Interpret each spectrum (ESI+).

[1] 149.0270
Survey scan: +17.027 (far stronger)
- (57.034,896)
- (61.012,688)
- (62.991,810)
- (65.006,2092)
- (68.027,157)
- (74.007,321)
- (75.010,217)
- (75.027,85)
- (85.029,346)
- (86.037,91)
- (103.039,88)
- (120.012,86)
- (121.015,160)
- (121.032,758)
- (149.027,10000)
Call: Composition C5H9O3S+; not identified further. Estimated probability 0.99. It comes off at 602 s.
Peak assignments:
m/z 57.034 C3H5O+
m/z 61.012 C2H5S+
m/z 62.991 CH3OS+
m/z 65.006 CH5OS+
m/z 75.027 C3H7S+
m/z 85.029 C4H5O2+
m/z 103.039 C4H7O3+
m/z 121.032 C4H9O2S+
m/z 149.027 precursor

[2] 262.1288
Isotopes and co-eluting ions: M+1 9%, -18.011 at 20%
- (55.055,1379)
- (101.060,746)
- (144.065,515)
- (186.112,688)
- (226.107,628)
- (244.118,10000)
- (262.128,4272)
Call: Likely formula C11H19NO6 ([M+H]+, ion C11H20NO6+). Estimated probability 0.71. It comes off at 605 s.
Peak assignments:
m/z 55.055 C4H7+
m/z 101.060 C5H9O2+
m/z 144.065 C6H10NO3+
m/z 186.112 C9H16NO3+
m/z 226.107 C11H16NO4+
m/z 244.118 C11H18NO5+
m/z 262.128 precursor

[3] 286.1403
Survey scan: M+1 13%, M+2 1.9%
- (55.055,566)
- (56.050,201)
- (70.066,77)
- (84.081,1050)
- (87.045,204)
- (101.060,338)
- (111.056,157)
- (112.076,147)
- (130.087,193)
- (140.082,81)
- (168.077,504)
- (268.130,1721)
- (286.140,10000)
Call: Composition C12H20N3O5+; not identified further. Estimated probability 0.97. It comes off at 607 s.
Peak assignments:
m/z 55.055 C4H7+
m/z 56.050 C3H6N+
m/z 70.066 C4H8N+
m/z 84.081 C5H10N+
m/z 87.045 C4H7O2+
m/z 101.060 C5H9O2+
m/z 111.056 C5H7N2O+
m/z 112.076 C6H10NO+
m/z 130.087 C6H12NO2+
m/z 140.082 C6H10N3O+
m/z 168.077 C7H10N3O2+
m/z 268.130 C12H18N3O4+
m/z 286.140 precursor

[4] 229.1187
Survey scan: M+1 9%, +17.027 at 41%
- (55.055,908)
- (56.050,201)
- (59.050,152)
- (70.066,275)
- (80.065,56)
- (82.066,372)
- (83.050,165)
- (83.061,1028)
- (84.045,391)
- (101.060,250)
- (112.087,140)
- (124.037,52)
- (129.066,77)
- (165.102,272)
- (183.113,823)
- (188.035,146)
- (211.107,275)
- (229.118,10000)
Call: Likely formula C10H16N2O4 ([M+H]+, ion C10H17N2O4+). Likely class: Carboxylic acids and derivatives. Estimated probability 0.82. It comes off at 607 s.
Peak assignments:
m/z 55.055 C4H7+
m/z 56.050 C3H6N+
m/z 59.050 C3H7O+
m/z 70.066 C4H8N+
m/z 82.066 C5H8N+
m/z 83.050 C5H7O+
m/z 83.061 C4H7N2+
m/z 84.045 C4H6NO+
m/z 101.060 C5H9O2+
m/z 129.066 C5H9N2O2+
m/z 165.102 C9H13N2O+
m/z 183.113 C9H15N2O2+
m/z 211.107 C10H15N2O3+
m/z 229.118 precursor

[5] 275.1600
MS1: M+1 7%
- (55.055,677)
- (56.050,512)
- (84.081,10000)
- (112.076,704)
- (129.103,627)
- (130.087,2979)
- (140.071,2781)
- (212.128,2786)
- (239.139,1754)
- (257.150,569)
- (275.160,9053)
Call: Likely formula C12H22N2O5 ([M+H]+, ion C12H23N2O5+). Likely class: Carboxylic acids and derivatives. Estimated probability 0.98. It comes off at 616 s.
Peak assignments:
m/z 55.055 C4H7+
m/z 56.050 C3H6N+
m/z 84.081 C5H10N+
m/z 112.076 C6H10NO+
m/z 129.103 C6H13N2O+
m/z 130.087 C6H12NO2+
m/z 140.071 C7H10NO2+
m/z 212.128 C11H18NO3+
m/z 239.139 C12H19N2O3+
m/z 257.150 C12H21N2O4+
m/z 275.160 precursor

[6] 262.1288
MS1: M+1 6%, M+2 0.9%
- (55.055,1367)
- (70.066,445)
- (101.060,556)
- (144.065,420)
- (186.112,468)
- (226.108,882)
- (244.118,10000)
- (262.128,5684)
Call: Likely formula C11H19NO6 ([M+H]+, ion C11H20NO6+). Estimated probability 0.71. It comes off at 626 s.
Peak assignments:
m/z 55.055 C4H7+
m/z 70.066 C4H8N+
m/z 101.060 C5H9O2+
m/z 144.065 C6H10NO3+
m/z 186.112 C9H16NO3+
m/z 226.108 C11H16NO4+
m/z 244.118 C11H18NO5+
m/z 262.128 precursor

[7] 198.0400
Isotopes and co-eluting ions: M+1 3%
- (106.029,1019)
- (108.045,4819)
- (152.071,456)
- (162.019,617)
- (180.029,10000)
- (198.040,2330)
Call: Likely formula C8H7NO5 ([M+H]+, ion C8H8NO5+). Estimated probability 0.90. It comes off at 628 s.
Peak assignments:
m/z 106.029 C6H4NO+
m/z 108.045 C6H6NO+
m/z 180.029 C8H6NO4+
m/z 198.040 precursor
Chance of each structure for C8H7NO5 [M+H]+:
16% 2-amino-5-hydroxybenzene-1,3-dicarboxylic acid, Nc1c(C(=O)O)cc(O)cc1C(=O)O
5% Ichiba acid, Cc1ncc(C(=O)O)c(C(=O)O)c1O
79% none of these

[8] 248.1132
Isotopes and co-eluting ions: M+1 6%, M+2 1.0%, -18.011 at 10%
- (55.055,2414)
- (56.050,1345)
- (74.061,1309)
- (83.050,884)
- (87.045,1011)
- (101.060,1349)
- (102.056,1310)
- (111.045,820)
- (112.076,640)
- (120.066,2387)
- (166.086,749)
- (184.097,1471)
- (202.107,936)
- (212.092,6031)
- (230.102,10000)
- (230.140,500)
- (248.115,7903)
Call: Unassigned. It comes off at 631 s.

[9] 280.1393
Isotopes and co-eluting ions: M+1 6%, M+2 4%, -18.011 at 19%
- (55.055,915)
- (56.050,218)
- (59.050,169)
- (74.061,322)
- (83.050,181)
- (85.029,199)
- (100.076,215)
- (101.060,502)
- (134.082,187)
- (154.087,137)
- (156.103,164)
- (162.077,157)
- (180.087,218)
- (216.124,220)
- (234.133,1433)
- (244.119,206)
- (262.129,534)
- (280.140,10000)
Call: Likely formula C11H21NO7 ([M+H]+, ion C11H22NO7+). Estimated probability 0.98. It comes off at 637 s.
Peak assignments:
m/z 55.055 C4H7+
m/z 56.050 C3H6N+
m/z 59.050 C3H7O+
m/z 74.061 C3H8NO+
m/z 83.050 C5H7O+
m/z 85.029 C4H5O2+
m/z 100.076 C5H10NO+
m/z 101.060 C5H9O2+
m/z 134.082 C5H12NO3+
m/z 154.087 C8H12NO2+
m/z 156.103 C8H14NO2+
m/z 162.077 C6H12NO4+
m/z 180.087 C6H14NO5+
m/z 216.124 C10H18NO4+
m/z 234.133 C10H20NO5+
m/z 244.119 C11H18NO5+
m/z 262.129 C11H20NO6+
m/z 280.140 precursor

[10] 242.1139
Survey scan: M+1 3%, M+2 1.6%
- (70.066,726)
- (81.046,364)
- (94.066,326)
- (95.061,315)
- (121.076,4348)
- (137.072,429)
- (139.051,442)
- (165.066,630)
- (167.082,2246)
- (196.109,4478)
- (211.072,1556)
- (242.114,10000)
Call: Likely formula C10H15N3O4 ([M+H]+, ion C10H16N3O4+). Likely class: Carboxylic acids and derivatives. Estimated probability 0.95. It comes off at 638 s.
Peak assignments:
m/z 70.066 C4H8N+
m/z 81.046 C4H5N2+
m/z 94.066 C6H8N+
m/z 95.061 C5H7N2+
m/z 121.076 C7H9N2+
m/z 137.072 C7H9N2O+
m/z 139.051 C6H7N2O2+
m/z 165.066 C8H9N2O2+
m/z 167.082 C8H11N2O2+
m/z 196.109 C9H14N3O2+
m/z 211.072 C9H11N2O4+
m/z 242.114 precursor

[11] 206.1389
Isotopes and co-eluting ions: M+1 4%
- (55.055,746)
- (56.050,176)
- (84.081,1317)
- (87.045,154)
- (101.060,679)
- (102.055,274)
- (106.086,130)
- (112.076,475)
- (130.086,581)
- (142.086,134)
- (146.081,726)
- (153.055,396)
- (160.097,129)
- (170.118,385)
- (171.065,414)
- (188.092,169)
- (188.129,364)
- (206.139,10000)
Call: Composition C9H20NO4+; not identified further. Estimated probability 1.00. It comes off at 641 s.
Peak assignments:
m/z 55.055 C4H7+
m/z 56.050 C3H6N+
m/z 84.081 C5H10N+
m/z 87.045 C4H7O2+
m/z 101.060 C5H9O2+
m/z 102.055 C4H8NO2+
m/z 106.086 C4H12NO2+
m/z 112.076 C6H10NO+
m/z 130.086 C6H12NO2+
m/z 142.086 C7H12NO2+
m/z 146.081 C6H12NO3+
m/z 160.097 C7H14NO3+
m/z 170.118 C9H16NO2+
m/z 188.129 C9H18NO3+
m/z 206.139 precursor

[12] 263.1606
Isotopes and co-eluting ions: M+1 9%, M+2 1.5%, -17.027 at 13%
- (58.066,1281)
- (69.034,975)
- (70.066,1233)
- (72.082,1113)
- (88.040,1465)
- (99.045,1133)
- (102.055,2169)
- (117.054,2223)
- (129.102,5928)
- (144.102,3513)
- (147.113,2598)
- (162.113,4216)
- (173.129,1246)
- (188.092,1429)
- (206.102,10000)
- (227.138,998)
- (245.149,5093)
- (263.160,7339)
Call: Best ion formula, uncertain: C11H23N2O5+. Estimated probability 0.54. It comes off at 643 s.
Peak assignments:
m/z 58.066 C3H8N+
m/z 69.034 C4H5O+
m/z 70.066 C4H8N+
m/z 72.082 C4H10N+
m/z 88.040 C3H6NO2+
m/z 99.045 C5H7O2+
m/z 102.055 C4H8NO2+
m/z 117.054 C5H9O3+
m/z 129.102 C6H13N2O+
m/z 144.102 C7H14NO2+
m/z 147.113 C6H15N2O2+
m/z 162.113 C7H16NO3+
m/z 173.129 C8H17N2O2+
m/z 188.092 C8H14NO4+
m/z 206.102 C8H16NO5+
m/z 227.138 C11H19N2O3+
m/z 245.149 C11H21N2O4+
m/z 263.160 precursor

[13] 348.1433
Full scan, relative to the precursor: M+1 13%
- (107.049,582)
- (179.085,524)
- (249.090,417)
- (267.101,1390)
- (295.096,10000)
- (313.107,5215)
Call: Likely formula C18H18O6 ([M+NH4]+, ion C18H22NO6+). Estimated probability 0.95. It comes off at 649 s.
Peak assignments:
m/z 107.049 C7H7O+
m/z 179.085 C14H11+
m/z 249.090 C17H13O2+
m/z 267.101 C17H15O3+
m/z 295.096 C18H15O4+
m/z 313.107 C18H17O5+
Chance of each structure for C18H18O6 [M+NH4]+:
9% O=C(O)CCc1ccc(O)c(-c2cc(CCC(=O)O)ccc2O)c1
4% 2,2-bis(3-hydroxyphenyl)hexanedioic acid, O=C(O)CCCC(C(=O)O)(c1cccc(O)c1)c1cccc(O)c1
3% O=C(O)CCc1cccc(O)c1-c1c(O)cccc1CCC(=O)O (in silico)
84% none of these

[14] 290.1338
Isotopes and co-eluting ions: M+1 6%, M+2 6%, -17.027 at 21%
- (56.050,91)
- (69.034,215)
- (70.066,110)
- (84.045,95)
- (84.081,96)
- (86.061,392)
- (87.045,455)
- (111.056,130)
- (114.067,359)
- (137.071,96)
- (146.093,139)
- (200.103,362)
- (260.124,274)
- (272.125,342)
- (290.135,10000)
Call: Best ion formula, uncertain: C11H20N3O6+. Estimated probability 0.53. It comes off at 654 s.
Peak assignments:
m/z 56.050 C3H6N+
m/z 69.034 C4H5O+
m/z 70.066 C4H8N+
m/z 84.045 C4H6NO+
m/z 84.081 C5H10N+
m/z 86.061 C4H8NO+
m/z 87.045 C4H7O2+
m/z 111.056 C5H7N2O+
m/z 114.067 C4H8N3O+
m/z 137.071 C7H9N2O+
m/z 146.093 C5H12N3O2+
m/z 200.103 C8H14N3O3+
m/z 260.124 C10H18N3O5+
m/z 272.125 C11H18N3O5+
m/z 290.135 precursor

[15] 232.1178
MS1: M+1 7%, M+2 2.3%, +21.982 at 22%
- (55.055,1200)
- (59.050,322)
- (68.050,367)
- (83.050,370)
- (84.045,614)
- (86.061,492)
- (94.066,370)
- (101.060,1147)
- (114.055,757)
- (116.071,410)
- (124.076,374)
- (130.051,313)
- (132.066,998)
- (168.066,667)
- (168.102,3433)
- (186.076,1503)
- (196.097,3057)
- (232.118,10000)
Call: Likely formula C10H17NO5 ([M+H]+, ion C10H18NO5+). Estimated probability 0.97. It comes off at 661 s.
Peak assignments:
m/z 55.055 C4H7+
m/z 59.050 C3H7O+
m/z 68.050 C4H6N+
m/z 83.050 C5H7O+
m/z 84.045 C4H6NO+
m/z 86.061 C4H8NO+
m/z 94.066 C6H8N+
m/z 101.060 C5H9O2+
m/z 114.055 C5H8NO2+
m/z 116.071 C5H10NO2+
m/z 124.076 C7H10NO+
m/z 130.051 C5H8NO3+
m/z 132.066 C5H10NO3+
m/z 168.066 C8H10NO3+
m/z 168.102 C9H14NO2+
m/z 186.076 C8H12NO4+
m/z 196.097 C10H14NO3+
m/z 232.118 precursor
Chance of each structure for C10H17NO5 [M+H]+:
17% O=C(O)CCCCN1CC(O)CC1C(=O)O (in silico)
4% O=C(O)CCCCN1CC(=O)C(O)C1CO
79% none of these

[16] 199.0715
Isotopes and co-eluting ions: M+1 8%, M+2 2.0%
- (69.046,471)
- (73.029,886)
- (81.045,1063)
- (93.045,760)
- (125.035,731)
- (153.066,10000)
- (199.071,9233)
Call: Likely formula C8H10N2O4 ([M+H]+, ion C8H11N2O4+). Estimated probability 0.91. It comes off at 665 s.
Peak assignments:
m/z 69.046 C3H5N2+
m/z 73.029 C3H5O2+
m/z 81.045 C4H5N2+
m/z 93.045 C5H5N2+
m/z 125.035 C5H5N2O2+
m/z 153.066 C7H9N2O2+
m/z 199.071 precursor

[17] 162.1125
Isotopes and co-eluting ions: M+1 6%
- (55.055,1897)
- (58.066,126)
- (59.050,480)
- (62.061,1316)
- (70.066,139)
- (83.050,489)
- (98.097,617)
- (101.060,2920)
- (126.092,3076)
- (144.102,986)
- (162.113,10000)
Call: Level 3: related to the [M+H]+ ion of 3-Amino-2,2-dimethylpropanoic acid, CC(C)(CN)C(=O)O, with +C2H4O (+44.0262 Da). That gives C7H15NO3 ([M+H]+). The link is tentative. It comes off at 666 s.
Peak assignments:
m/z 55.055 C4H7+
m/z 59.050 C3H7O+
m/z 83.050 C5H7O+
m/z 101.060 C5H9O2+
m/z 126.092 C7H12NO+
m/z 144.102 C7H14NO2+
m/z 162.113 precursor

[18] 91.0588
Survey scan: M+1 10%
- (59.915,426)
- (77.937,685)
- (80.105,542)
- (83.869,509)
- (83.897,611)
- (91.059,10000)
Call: No confident match or formula. It comes off at 666 s.

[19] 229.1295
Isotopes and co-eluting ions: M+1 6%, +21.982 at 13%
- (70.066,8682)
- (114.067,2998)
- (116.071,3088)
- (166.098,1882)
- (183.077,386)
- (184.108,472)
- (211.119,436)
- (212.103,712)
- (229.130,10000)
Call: [M+H]+ of C9H16N4O3. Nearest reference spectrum N(delta)-(5-Methyl-4-oxo-2-imidazolin-2-yl)ornithine, CC1N=C(NCCCC(N)C(=O)O)NC1=O; the fit is partial, so an isomer is as likely. Alternative with the same formula: Cc1[nH]c(NCCCC(N)C(=O)O)nc1O. Belongs to Organic acids and derivatives / Carboxylic acids and derivatives. It comes off at 674 s.
Peak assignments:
m/z 70.066 C4H8N+
m/z 114.067 C4H8N3O+
m/z 116.071 C5H10NO2+
m/z 166.098 C8H12N3O+
m/z 184.108 C8H14N3O2+
m/z 211.119 C9H15N4O2+
m/z 212.103 C9H14N3O3+
m/z 229.130 precursor

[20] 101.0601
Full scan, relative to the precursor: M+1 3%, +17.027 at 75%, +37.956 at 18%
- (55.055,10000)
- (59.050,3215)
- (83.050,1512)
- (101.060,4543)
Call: Likely formula C5H8O2 ([M+H]+, ion C5H9O2+). Likely class: Lactones. Estimated probability 0.95. It comes off at 678 s.
Peak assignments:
m/z 55.055 C4H7+
m/z 59.050 C3H7O+
m/z 83.050 C5H7O+
m/z 101.060 precursor
Chance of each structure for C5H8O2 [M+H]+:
47% 5-valerolactone, O=C1CCCCO1
9% pent-2-enoic acid, CCC=CC(=O)O
5% 4-ethyloxetan-2-one, CCC1CC(=O)O1
39% none of these

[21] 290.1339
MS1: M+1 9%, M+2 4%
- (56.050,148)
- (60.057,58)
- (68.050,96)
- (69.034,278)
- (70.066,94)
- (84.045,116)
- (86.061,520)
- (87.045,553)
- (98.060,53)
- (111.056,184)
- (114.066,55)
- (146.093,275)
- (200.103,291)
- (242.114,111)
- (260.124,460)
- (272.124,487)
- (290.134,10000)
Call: Composition C11H20N3O6+; not identified further. Estimated probability 0.98. It comes off at 678 s.
Peak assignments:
m/z 56.050 C3H6N+
m/z 68.050 C4H6N+
m/z 69.034 C4H5O+
m/z 70.066 C4H8N+
m/z 84.045 C4H6NO+
m/z 86.061 C4H8NO+
m/z 87.045 C4H7O2+
m/z 98.060 C5H8NO+
m/z 111.056 C5H7N2O+
m/z 114.066 C4H8N3O+
m/z 146.093 C5H12N3O2+
m/z 200.103 C8H14N3O3+
m/z 242.114 C10H16N3O4+
m/z 260.124 C10H18N3O5+
m/z 272.124 C11H18N3O5+
m/z 290.134 precursor

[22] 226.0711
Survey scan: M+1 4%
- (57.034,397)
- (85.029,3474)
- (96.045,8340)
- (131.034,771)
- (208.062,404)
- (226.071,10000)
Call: Composition C10H12NO5+; not identified further. Estimated probability 0.94. It comes off at 688 s.
Peak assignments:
m/z 57.034 C3H5O+
m/z 85.029 C4H5O2+
m/z 96.045 C5H6NO+
m/z 131.034 C5H7O4+
m/z 208.062 C10H10NO4+
m/z 226.071 precursor
Chance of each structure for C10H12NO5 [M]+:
18% O=C(O)CCC(C(=O)O)[n+]1cccc(O)c1 (in silico)
82% none of these

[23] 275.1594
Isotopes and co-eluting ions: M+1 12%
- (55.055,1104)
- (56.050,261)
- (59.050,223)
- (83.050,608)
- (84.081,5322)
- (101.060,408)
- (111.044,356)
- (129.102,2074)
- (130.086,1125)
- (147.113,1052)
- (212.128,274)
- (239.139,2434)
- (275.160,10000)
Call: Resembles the [M+H]+ spectrum of C4:0 N-Acyl Lysine (CCCC(=O)NCCCCC(N)C(=O)O, m/z 217.1547); the precursor differs by +C2H2O2. Likely C12H22N2O5, observed as [M+H]+. The link is tentative. It comes off at 708 s.
Peak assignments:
m/z 55.055 C4H7+
m/z 56.050 C3H6N+
m/z 84.081 C5H10N+
m/z 101.060 C5H9O2+
m/z 129.102 C6H13N2O+
m/z 130.086 C6H12NO2+
m/z 147.113 C6H15N2O2+
m/z 212.128 C11H18NO3+
m/z 239.139 C12H19N2O3+
m/z 275.160 precursor

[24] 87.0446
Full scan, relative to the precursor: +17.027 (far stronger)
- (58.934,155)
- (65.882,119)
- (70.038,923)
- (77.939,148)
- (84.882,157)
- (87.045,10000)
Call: Unassigned. It comes off at 712 s.

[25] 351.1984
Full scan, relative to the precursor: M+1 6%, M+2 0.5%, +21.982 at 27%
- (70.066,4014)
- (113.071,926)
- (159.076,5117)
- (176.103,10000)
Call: Composition C12H27N6O6+; not identified further. Likely class: Carboxylic acids and derivatives. Estimated probability 1.00. It comes off at 739 s.
Peak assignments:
m/z 70.066 C4H8N+
m/z 113.071 C5H9N2O+
m/z 159.076 C6H11N2O3+
m/z 176.103 C6H14N3O3+

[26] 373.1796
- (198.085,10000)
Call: Composition C12H26N6NaO6+; not identified further. Likely class: Carboxylic acids and derivatives. Estimated probability 0.96. It comes off at 739 s.
Peak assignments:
m/z 198.085 C6H13N3NaO3+

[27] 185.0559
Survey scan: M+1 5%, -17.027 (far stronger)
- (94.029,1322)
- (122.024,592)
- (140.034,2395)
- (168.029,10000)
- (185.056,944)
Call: Composition C7H9N2O4+; not identified further. Estimated probability 1.00. It comes off at 743 s.
Peak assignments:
m/z 94.029 C5H4NO+
m/z 122.024 C6H4NO2+
m/z 140.034 C6H6NO3+
m/z 168.029 C7H6NO4+
m/z 185.056 precursor
Chance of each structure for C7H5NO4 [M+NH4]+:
30% 2,6-Pyridinedicarboxylic acid, O=C(O)c1cccc(C(=O)O)n1
70% none of these

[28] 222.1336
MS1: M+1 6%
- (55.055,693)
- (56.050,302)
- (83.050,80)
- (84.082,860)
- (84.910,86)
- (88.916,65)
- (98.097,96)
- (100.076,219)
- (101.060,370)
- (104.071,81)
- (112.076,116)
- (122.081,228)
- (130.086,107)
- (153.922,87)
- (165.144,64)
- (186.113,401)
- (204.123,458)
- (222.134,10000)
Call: Likely formula C9H19NO5 ([M+H]+, ion C9H20NO5+). Likely class: Hydroxy acids and derivatives. Estimated probability 0.99. It comes off at 745 s.
Peak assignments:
m/z 55.055 C4H7+
m/z 56.050 C3H6N+
m/z 83.050 C5H7O+
m/z 84.082 C5H10N+
m/z 98.097 C6H12N+
m/z 100.076 C5H10NO+
m/z 101.060 C5H9O2+
m/z 104.071 C4H10NO2+
m/z 112.076 C6H10NO+
m/z 122.081 C4H12NO3+
m/z 130.086 C6H12NO2+
m/z 186.113 C9H16NO3+
m/z 204.123 C9H18NO4+
m/z 222.134 precursor
Chance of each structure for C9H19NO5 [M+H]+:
21% O=C(O)CCCCNCC(O)C(O)CO (in silico)
3% O=C(O)CCCCNC(CO)(CO)CO
76% none of these

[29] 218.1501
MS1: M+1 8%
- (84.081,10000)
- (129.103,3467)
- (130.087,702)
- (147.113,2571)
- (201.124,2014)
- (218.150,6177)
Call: Composition C9H20N3O3+; not identified further. Likely class: Carboxylic acids and derivatives. Estimated probability 1.00. It comes off at 760 s.
Peak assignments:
m/z 84.081 C5H10N+
m/z 129.103 C6H13N2O+
m/z 130.087 C6H12NO2+
m/z 147.113 C6H15N2O2+
m/z 201.124 C9H17N2O3+
m/z 218.150 precursor

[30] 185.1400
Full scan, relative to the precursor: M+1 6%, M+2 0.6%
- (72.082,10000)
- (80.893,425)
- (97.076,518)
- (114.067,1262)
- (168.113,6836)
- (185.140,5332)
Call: Likely formula C8H16N4O ([M+H]+, ion C8H17N4O+). Estimated probability 0.92. It comes off at 1046 s.
Peak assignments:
m/z 72.082 C4H10N+
m/z 97.076 C5H9N2+
m/z 114.067 C4H8N3O+
m/z 168.113 C8H14N3O+
m/z 185.140 precursor

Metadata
Sample origin: Homo sapiens
Mass spectrometer: Thermo Q Exactive HF hybrid Orbitrap
Study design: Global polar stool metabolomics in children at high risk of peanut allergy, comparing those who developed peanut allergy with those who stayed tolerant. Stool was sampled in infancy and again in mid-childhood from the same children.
Clinical group: peanut allergic
Material: feces
This injection: chromatography: HILIC; SeQuant ZIC-pHILIC (150 x 2.1 mm,5um); allergic infant: Allergic 8 yrs
Study: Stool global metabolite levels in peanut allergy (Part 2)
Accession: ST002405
